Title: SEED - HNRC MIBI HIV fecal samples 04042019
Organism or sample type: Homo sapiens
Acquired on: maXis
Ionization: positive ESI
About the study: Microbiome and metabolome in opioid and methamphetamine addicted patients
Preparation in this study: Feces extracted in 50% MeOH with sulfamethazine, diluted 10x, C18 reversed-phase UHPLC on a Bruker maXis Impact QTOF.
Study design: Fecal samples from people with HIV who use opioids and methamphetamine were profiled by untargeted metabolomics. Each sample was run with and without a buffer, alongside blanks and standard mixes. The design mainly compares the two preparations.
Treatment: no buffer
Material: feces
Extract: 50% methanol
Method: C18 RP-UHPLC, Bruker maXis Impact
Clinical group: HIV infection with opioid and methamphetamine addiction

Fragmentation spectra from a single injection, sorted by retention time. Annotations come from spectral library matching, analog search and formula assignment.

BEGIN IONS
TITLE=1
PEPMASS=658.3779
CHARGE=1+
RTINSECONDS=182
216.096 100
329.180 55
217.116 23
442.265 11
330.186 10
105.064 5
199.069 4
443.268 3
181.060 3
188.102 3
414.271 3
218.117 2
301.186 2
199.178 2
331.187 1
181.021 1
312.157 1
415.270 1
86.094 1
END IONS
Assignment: Ion C29H52N7O10+, likely [M+H]+ of C29H51N7O10; structure open. (p = 0.97).
Assigned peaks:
- 105.064 C3H9N2O2+

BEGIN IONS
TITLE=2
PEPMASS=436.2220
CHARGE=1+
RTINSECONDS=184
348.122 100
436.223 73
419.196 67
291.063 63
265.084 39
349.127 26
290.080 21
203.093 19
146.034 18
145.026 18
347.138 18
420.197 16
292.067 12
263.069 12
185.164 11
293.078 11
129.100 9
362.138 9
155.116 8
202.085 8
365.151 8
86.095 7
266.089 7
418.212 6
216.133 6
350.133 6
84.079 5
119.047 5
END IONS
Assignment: Ion C25H30N3O4+, likely [M+H]+ of C25H29N3O4; structure open. (p = 0.97).
Candidates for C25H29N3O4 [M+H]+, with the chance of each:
- 0.28 Cadabicine, O=C1C=Cc2ccc(O)c(c2)Oc2ccc(cc2)C=CC(=O)NCCCNCCCCN1
- 0.08 O=C1C=Cc2ccc(cc2)Oc2cc(ccc2O)C=CC(=O)NCCCNCCCCN1 (in silico)
- 0.64 something else
Assigned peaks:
- 84.079 C5H10N+
- 86.095 C5H12N+
- 119.047 C8H7O+
- 129.100 C6H13N2O+
- 145.026 C9H5O2+
- 146.034 C7H4N3O+
- 155.116 C8H15N2O+
- 185.164 C10H21N2O+
- 202.085 C12H12NO2+
- 216.133 C9H18N3O3+
- 263.069 C17H11O3+
- 265.084 C17H13O3+
- 290.080 C18H12NO3+
- 291.063 C18H11O4+
- 293.078 C18H13O4+
- 348.122 C21H18NO4+ loss of C4H12N2
- 362.138 C22H20NO4+ loss of C3H10N2
- 418.212 C25H28N3O3+ loss of H2O
- 419.196 C25H27N2O4+ loss of NH3
- 436.223 C25H30N3O4+ (precursor)

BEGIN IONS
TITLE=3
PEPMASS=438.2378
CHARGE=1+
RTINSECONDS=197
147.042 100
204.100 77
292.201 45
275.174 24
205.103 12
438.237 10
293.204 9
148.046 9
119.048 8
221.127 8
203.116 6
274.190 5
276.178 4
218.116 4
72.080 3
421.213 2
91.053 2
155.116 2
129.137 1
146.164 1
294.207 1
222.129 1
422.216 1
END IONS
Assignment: [M+H]+ of Dicoumaroyl Spermidine (C25H31N3O4); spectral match. O=C(C=Cc1ccc(O)cc1)NCCCCNCCCNC(=O)C=Cc1ccc(O)cc1 Regioisomers cannot be ruled out by MS2.
Assigned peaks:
- 72.080 C4H10N+
- 119.048 C8H7O+ (*C=Cc1ccc(O)cc1)
- 129.137 C7H17N2+
- 146.164 C7H20N3+
- 147.042 C9H7O2+ coumaroyl acylium
- 203.116 C12H15N2O+
- 204.100 C12H14NO2+ (*CCCNC(=O)C=Cc1ccc(O)cc1)
- 221.127 C12H17N2O2+ (*NCCCNC(=O)C=Cc1ccc(O)cc1)
- 274.190 C16H24N3O+
- 438.237 C25H32N3O4+ (precursor)

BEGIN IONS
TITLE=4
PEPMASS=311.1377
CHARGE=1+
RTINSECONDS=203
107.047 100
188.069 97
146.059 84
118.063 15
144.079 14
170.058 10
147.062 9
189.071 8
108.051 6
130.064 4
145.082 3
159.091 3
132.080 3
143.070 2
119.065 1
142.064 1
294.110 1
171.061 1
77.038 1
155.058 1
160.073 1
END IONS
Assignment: C18H18N2O3, [M+H]+: c1cccc(CNC(Cc2c[nH]c3ccccc23)C(=O)O)c1O or an isomer (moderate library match).
Assigned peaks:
- 107.047 C7H7O+
- 118.063 C8H8N+
- 130.064 C9H8N+
- 132.080 C9H10N+
- 144.079 C10H10N+
- 146.059 C9H8NO+
- 159.091 C10H11N2+
- 170.058 C11H8NO+
- 188.069 C11H10NO2+
- 294.110 C18H16NO3+ loss of NH3

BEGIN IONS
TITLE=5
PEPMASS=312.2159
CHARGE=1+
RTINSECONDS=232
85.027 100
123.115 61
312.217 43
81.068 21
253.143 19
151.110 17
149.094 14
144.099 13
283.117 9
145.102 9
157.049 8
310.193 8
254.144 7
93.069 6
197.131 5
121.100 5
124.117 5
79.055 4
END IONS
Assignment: Level 3: CAR 10:2 | C17H29NO4 | [M+H]+.
Assigned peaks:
- 79.055 C6H7+
- 81.068 C6H9+
- 85.027 C4H5O2+
- 93.069 C7H9+
- 121.100 C9H13+
- 123.115 C9H15+
- 144.099 C7H14NO2+
- 149.094 C10H13O+
- 151.110 C10H15O+
- 157.049 C7H9O4+
- 197.131 C15H17+
- 253.143 C14H21O4+ loss of C3H9N
- 312.217 C17H30NO4+ (precursor)

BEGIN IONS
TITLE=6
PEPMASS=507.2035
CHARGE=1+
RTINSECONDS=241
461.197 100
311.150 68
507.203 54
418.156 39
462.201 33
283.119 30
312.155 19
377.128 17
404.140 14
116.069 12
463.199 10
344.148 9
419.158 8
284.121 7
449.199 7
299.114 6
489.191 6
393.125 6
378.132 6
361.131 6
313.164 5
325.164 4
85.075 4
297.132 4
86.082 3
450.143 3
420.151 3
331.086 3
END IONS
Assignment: Ion C22H31N6O6S+, likely [M+H]+ of C22H30N6O6S; structure open. Class: Carboxylic acids and derivatives. (p = 0.91).
Candidates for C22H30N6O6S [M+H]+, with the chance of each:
- 0.13 CCCc1nn(C)c2c(=O)[nH]c(-c3cc(S(=O)(=O)NCCN(C)CC(=O)O)ccc3OCC)nc12 (in silico)
- 0.87 something else
Assigned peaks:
- 116.069 C5H10NO2+
- 361.131 C17H21N4O3S+
- 461.197 C21H29N6O4S+ loss of CH2O2
- 489.191 C22H29N6O5S+ loss of H2O

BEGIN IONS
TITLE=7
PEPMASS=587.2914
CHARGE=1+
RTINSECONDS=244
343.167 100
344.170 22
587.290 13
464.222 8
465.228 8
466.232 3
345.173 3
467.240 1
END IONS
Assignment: Ion C33H39N4O6+, likely [M+H]+ of C33H38N4O6; structure open. Class: Tetrapyrroles and derivatives. (p = 0.97).
Candidates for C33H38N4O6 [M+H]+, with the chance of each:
- 0.13 C=CC1=C(C)C(Cc2[nH]c(C=C3N=C(CC4NC(=O)C(C)=C4C=C)C(C)=C3CCC(=O)O)c(CCC(=O)O)c2C)NC1=O (in silico)
- 0.87 something else
Assigned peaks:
- 343.167 C24H23O2+
- 464.222 C31H30NO3+

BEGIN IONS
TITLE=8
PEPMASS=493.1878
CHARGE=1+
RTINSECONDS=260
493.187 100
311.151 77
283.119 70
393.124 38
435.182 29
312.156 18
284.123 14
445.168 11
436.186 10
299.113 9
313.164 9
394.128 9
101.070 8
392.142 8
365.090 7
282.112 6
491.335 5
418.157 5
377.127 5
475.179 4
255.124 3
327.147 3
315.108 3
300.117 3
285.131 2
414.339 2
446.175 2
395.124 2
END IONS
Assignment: Ion C21H29N6O6S+, likely [M+H]+ of C21H28N6O6S; structure open. (p = 0.96).
Assigned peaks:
- 101.070 C4H9N2O+
- 393.124 C19H17N6O4+

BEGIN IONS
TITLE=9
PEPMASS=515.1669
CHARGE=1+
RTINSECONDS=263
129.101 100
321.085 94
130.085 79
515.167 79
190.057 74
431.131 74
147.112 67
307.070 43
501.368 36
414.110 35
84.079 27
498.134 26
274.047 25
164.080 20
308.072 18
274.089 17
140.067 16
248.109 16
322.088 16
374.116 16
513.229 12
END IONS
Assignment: Ion C21H28N6NaO6S+, likely [M+Na]+ of C21H28N6O6S; structure open. This ion alone may not settle the call. (p = 0.91).
Assigned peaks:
- 84.079 C5H10N+
- 129.101 C6H13N2O+
- 130.085 C6H12NO2+
- 164.080 C8H10N3O+
- 498.134 C21H25N5NaO6S+ loss of NH3
- 515.167 C21H28N6NaO6S+ (precursor)

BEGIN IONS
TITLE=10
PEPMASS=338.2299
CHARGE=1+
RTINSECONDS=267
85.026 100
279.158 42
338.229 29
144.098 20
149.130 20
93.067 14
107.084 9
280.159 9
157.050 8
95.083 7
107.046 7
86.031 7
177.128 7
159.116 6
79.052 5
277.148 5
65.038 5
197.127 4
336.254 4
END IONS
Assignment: Ion formula C19H32NO4+; adduct and structure open. Class: Fatty Acyls. (p = 1.00).
Assigned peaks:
- 65.038 C5H5+
- 79.052 C6H7+
- 85.026 C4H5O2+
- 95.083 C7H11+
- 107.046 C7H7O+
- 107.084 C8H11+
- 149.130 C11H17+
- 159.116 C12H15+
- 279.158 C16H23O4+ loss of C3H9N
- 338.229 C19H32NO4+ (precursor)

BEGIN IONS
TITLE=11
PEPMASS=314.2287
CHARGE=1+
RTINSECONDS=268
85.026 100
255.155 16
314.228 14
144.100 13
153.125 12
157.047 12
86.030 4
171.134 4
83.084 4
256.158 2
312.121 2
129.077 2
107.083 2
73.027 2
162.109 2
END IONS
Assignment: Ion formula C17H32NO4+; adduct and structure open. (p = 1.00).
Assigned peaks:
- 85.026 C4H5O2+
- 144.100 C7H14NO2+
- 153.125 C10H17O+
- 157.047 C7H9O4+
- 255.155 C14H23O4+ loss of C3H9N
- 314.228 C17H32NO4+ (precursor)

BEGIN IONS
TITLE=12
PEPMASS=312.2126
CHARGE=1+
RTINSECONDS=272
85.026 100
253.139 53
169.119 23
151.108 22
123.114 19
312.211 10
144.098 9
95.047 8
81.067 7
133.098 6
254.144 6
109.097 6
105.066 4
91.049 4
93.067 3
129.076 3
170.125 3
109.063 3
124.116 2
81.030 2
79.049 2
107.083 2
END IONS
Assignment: Ion formula C17H30NO4+; adduct and structure open. Class: Fatty Acyls. (p = 1.00).
Assigned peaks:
- 81.067 C6H9+
- 85.026 C4H5O2+
- 95.047 C6H7O+
- 123.114 C9H15+
- 133.098 C10H13+
- 169.119 C10H17O2+
- 253.139 C14H21O4+ loss of C3H9N
- 312.211 C17H30NO4+ (precursor)

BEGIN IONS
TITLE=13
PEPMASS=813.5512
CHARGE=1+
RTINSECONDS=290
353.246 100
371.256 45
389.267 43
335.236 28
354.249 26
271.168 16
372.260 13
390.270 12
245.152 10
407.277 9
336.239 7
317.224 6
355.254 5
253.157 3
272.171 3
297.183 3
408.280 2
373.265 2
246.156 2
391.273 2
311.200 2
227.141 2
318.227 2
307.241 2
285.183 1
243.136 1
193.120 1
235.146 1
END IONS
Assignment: Ion formula C48H77O10+; adduct and structure open. (p = 1.00).
Assigned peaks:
- 245.152 C16H21O2+
- 271.168 C18H23O2+
- 317.224 C24H29+
- 371.256 C24H35O3+
- 389.267 C24H37O4+
- 407.277 C24H39O5+

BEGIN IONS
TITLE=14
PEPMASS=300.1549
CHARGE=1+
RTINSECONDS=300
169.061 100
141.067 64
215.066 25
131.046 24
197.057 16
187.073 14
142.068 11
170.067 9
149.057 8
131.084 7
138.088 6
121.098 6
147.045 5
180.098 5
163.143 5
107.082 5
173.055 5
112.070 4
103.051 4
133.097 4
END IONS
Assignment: Ion formula C18H22NO3+; adduct and structure open. (p = 1.00).
Assigned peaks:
- 121.098 C9H13+
- 131.046 C9H7O+
- 131.084 C10H11+
- 138.088 C8H12NO+
- 141.067 C11H9+
- 149.057 C9H9O2+
- 169.061 C12H9O+
- 187.073 C12H11O2+
- 197.057 C13H9O2+
- 215.066 C13H11O3+ loss of C5H11N

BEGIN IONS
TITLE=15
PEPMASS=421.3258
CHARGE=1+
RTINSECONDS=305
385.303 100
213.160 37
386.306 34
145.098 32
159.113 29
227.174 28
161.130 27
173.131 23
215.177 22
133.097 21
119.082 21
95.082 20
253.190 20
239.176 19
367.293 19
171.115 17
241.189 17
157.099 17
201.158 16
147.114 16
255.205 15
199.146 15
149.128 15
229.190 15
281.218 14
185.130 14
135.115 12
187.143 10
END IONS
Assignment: Ion formula C26H45O4+; adduct and structure open. (p = 1.00).
Assigned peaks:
- 135.115 C10H15+
- 145.098 C11H13+
- 147.114 C11H15+
- 157.099 C12H13+
- 159.113 C12H15+
- 161.130 C12H17+
- 171.115 C13H15+
- 173.131 C13H17+
- 185.130 C14H17+
- 199.146 C15H19+
- 213.160 C16H21+
- 215.177 C16H23+
- 229.190 C17H25+
- 367.293 C26H39O+ loss of 3 H2O
- 385.303 C26H41O2+ loss of 2 H2O

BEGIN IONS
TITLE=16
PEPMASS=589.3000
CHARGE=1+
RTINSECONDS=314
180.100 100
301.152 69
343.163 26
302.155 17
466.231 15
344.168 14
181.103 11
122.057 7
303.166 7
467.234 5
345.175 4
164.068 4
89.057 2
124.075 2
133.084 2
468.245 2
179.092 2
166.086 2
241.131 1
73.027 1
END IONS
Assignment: Ion C33H41N4O6+, likely [M+H]+ of C33H40N4O6; structure open. (p = 0.98).
Candidates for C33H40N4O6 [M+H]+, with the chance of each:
- 0.40 C=CC1=C(C)C(Cc2[nH]c(Cc3[nH]c(CC4NC(=O)C(C)=C4C=C)c(C)c3CCC(=O)O)c(CCC(=O)O)c2C)NC1=O
- 0.03 C=CC1=C(C)C(Cc2[nH]c(Cc3[nH]c(CC4NC(=O)C(C=C)=C4C)c(C)c3CCC(=O)O)c(CCC(=O)O)c2C)NC1=O (in silico)
- 0.57 something else
Assigned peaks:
- 180.100 C10H14NO2+

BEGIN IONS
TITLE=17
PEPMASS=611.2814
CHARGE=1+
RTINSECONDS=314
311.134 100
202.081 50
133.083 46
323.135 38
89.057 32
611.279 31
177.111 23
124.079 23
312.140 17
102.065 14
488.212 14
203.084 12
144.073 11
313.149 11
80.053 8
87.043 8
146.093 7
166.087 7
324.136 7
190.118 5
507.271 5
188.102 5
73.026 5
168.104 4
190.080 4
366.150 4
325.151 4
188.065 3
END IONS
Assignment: Ion C33H40N4NaO6+, likely [M+Na]+ of C33H40N4O6; structure open. This ion alone may not settle the call. (p = 0.92).
Assigned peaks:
- 87.043 C4H7O2+
- 102.065 C3H8N3O+
- 611.279 C33H40N4NaO6+ (precursor)

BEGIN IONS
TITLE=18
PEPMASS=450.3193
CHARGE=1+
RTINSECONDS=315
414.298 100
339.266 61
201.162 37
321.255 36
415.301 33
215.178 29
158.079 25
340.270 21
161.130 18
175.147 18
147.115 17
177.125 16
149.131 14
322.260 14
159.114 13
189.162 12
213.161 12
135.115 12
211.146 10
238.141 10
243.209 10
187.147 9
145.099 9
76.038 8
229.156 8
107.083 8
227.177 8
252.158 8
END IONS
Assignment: Level 2: Glycoursodeoxycholic acid | C26H43NO5 | [M+H]+ | C(NC(=O)CCC(C)C1CCC2C3C(O)CC4CC(O)CCC4(C)C3CCC12C)C(=O)O Ambiguous: glycodeoxycholic acid (CC(CCC(=O)NCC(=O)O)C1CCC2C3CCC4CC(O)CCC4(C)C3CC(O)C12C) fits too.
Assigned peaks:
- 76.038 C2H6NO2+
- 107.083 C8H11+
- 135.115 C10H15+
- 145.099 C11H13+
- 147.115 C11H15+
- 149.131 C11H17+
- 158.079 C7H12NO3+
- 159.114 C12H15+
- 161.130 C12H17+
- 175.147 C13H19+
- 177.125 C12H17O+
- 187.147 C14H19+
- 189.162 C14H21+
- 201.162 C15H21+
- 211.146 C16H19+
- 213.161 C16H21+
- 215.178 C16H23+
- 227.177 C17H23+
- 229.156 C16H21O+
- 238.141 C13H20NO3+
- 243.209 C18H27+
- 252.158 C14H22NO3+
- 321.255 C24H33+
- 339.266 C24H35O+
- 414.298 C26H40NO3+ loss of 2 H2O

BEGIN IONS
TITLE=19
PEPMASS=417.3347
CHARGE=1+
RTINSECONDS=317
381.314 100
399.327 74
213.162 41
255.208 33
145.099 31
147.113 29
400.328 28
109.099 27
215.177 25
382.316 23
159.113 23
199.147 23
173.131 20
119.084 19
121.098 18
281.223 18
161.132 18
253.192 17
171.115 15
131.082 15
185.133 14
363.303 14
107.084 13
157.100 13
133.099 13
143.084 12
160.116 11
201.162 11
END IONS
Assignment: 5beta-Bufol, C27H48O5, [M+H-2H2O]+, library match (level 2). SMILES OC(C)(CO)CCCC(C)C1CCC2C3C(O)CC4CC(O)CCC4(C)C3CC(O)C12C Alternative with the same formula: CC(CO)C(O)CCC(C)C1CCC2C3C(O)CC4CC(O)CCC4(C)C3CC(O)C12C.
Assigned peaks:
- 107.084 C8H11+
- 109.099 C8H13+
- 119.084 C9H11+
- 121.098 C9H13+
- 131.082 C10H11+
- 133.099 C10H13+
- 143.084 C11H11+
- 145.099 C11H13+
- 147.113 C11H15+
- 157.100 C12H13+
- 161.132 C12H17+
- 171.115 C13H15+
- 173.131 C13H17+
- 185.133 C14H17+
- 199.147 C15H19+
- 201.162 C15H21+
- 213.162 C16H21+
- 215.177 C16H23+
- 255.208 C19H27+
- 363.303 C27H39+ loss of 3 H2O
- 381.314 C27H41O+ loss of 2 H2O

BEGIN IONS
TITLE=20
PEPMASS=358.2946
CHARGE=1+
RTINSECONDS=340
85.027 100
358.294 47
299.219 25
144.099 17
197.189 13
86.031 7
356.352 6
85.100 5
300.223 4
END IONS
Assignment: Fragments are those of a acylcarnitine. Mass fits CAR 13:0, C20H39NO4, as [M+H]+.
Assigned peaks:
- 85.027 C4H5O2+
- 85.100 C6H13+
- 144.099 C7H14NO2+
- 197.189 C13H25O+
- 299.219 C17H31O4+ loss of C3H9N
- 358.294 C20H40NO4+ (precursor)

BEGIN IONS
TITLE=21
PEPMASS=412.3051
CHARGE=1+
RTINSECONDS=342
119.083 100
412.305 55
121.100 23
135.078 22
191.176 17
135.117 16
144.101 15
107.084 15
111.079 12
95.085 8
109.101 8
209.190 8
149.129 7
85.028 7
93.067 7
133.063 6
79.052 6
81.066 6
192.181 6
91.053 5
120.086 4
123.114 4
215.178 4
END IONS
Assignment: Ion formula C23H42NO5+; adduct and structure open. (p = 0.90).
Assigned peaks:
- 79.052 C6H7+
- 85.028 C4H5O2+
- 91.053 C7H7+
- 95.085 C7H11+
- 107.084 C8H11+
- 109.101 C8H13+
- 111.079 C7H11O+
- 119.083 C9H11+
- 121.100 C9H13+
- 123.114 C9H15+
- 133.063 C9H9O+
- 135.078 C9H11O+
- 135.117 C10H15+
- 144.101 C7H14NO2+
- 149.129 C11H17+
- 191.176 C14H23+
- 215.178 C16H23+
- 412.305 C23H42NO5+ (precursor)

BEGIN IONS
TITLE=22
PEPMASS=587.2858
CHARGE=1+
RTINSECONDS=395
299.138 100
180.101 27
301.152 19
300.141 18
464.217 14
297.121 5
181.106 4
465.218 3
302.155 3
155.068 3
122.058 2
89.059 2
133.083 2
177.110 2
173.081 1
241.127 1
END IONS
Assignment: Ion C33H39N4O6+, likely [M+H]+ of C33H38N4O6; structure open. (p = 0.98).
Candidates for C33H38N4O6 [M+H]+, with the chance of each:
- 0.30 C=CC1=C(C)C(=Cc2[nH]c(Cc3[nH]c(CC4NC(=O)C(C)=C4C=C)c(C)c3CCC(=O)O)c(CCC(=O)O)c2C)NC1=O
- 0.70 something else
Assigned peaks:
- 180.101 C10H14NO2+

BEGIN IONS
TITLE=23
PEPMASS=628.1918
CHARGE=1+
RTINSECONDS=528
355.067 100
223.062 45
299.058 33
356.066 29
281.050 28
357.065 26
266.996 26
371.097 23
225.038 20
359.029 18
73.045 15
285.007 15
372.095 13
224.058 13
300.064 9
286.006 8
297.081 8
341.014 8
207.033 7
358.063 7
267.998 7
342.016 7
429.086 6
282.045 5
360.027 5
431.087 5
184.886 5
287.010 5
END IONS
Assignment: Precursor ion composition C27H34NO16+; no structure assigned.
Assigned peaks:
- 225.038 C10H9O6+
- 266.996 C7H7O11+
- 282.045 C8H12NO10+
- 285.007 C7H9O12+
- 299.058 C9H15O11+
- 355.067 C8H19O15+
- 356.066 C7H18NO15+
